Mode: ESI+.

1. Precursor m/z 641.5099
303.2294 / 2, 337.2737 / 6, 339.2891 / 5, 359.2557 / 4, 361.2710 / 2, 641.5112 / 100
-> C39H70NaO5+; most likely C39H70O5 as [M+Na]+. No structure assigned. Class: Glycerolipids. Estimated probability 0.97. Elutes at 1340 s.
Assigned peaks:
  303.2294 C18H32NaO2+
  337.2737 C21H37O3+
  339.2891 C21H39O3+
  359.2557 C21H36NaO3+
  361.2710 C21H38NaO3+
  641.5112 C39H70NaO5+ (precursor)

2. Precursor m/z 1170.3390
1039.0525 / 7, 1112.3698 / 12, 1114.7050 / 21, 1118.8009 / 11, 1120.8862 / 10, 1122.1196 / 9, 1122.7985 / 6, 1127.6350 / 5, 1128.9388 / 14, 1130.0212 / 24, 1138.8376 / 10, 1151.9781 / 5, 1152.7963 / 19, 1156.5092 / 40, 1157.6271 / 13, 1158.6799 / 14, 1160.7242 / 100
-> Not annotated. Elutes at 1520 s.

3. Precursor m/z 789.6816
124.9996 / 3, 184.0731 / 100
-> C45H94N2O6P+; most likely C45H93N2O6P as [M+H]+. No structure assigned. Class: Sphingolipids. Estimated probability 0.93. Elutes at 1406 s.
Assigned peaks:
  184.0731 C5H15NO4P+

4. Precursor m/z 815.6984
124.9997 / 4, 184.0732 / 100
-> Lipid: SM 42:1;O2 (C47H95N2O6P, [M+H]+). Only the total of carbons and double bonds is known. Elutes at 1429 s.
Assigned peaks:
  184.0732 C5H15NO4P+

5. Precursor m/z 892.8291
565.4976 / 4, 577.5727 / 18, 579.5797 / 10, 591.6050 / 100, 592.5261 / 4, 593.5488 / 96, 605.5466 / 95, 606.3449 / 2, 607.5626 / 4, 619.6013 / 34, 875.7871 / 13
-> Ion formula probably C56H110NO6+. Elutes at 1730 s.
Assigned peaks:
  591.6050 C40H79O2+
  593.5488 C38H73O4+
  619.6013 C41H79O3+

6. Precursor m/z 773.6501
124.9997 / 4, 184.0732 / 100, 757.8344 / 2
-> [M+H]+ of SM 39:1;O2, C44H89N2O6P (rule-based lipid annotation). Elutes at 1358 s.
Assigned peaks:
  184.0732 C5H15NO4P+

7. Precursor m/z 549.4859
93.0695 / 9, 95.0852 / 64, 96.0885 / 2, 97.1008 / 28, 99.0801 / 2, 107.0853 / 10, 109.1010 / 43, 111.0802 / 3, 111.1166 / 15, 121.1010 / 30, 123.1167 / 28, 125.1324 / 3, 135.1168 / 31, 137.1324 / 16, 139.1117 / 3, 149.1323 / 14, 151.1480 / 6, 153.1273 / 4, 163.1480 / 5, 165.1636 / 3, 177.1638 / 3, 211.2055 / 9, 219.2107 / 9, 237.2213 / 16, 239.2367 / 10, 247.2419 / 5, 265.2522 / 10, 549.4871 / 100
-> The ion is C35H65O4+. Class: Glycerolipids. Estimated probability 0.99. Elutes at 1650 s.
Assigned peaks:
  93.0695 C7H9+
  95.0852 C7H11+
  97.1008 C7H13+
  107.0853 C8H11+
  109.1010 C8H13+
  111.0802 C7H11O+
  111.1166 C8H15+
  121.1010 C9H13+
  123.1167 C9H15+
  135.1168 C10H15+
  137.1324 C10H17+
  139.1117 C9H15O+
  149.1323 C11H17+
  151.1480 C11H19+
  153.1273 C10H17O+
  163.1480 C12H19+
  165.1636 C12H21+
  177.1638 C13H21+
  211.2055 C14H27O+
  219.2107 C16H27+
  237.2213 C16H29O+
  239.2367 C16H31O+
  247.2419 C18H31+
  265.2522 C18H33O+
  549.4871 C35H65O4+ (precursor)

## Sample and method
Sample origin: Homo sapiens
Study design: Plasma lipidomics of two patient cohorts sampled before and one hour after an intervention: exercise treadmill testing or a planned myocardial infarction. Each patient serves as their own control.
Sample: material: plasma; extract: modified Folch chloroform/methanol; method: LC-MS positive mode, Orbitrap Velos, CSH column
Dataset: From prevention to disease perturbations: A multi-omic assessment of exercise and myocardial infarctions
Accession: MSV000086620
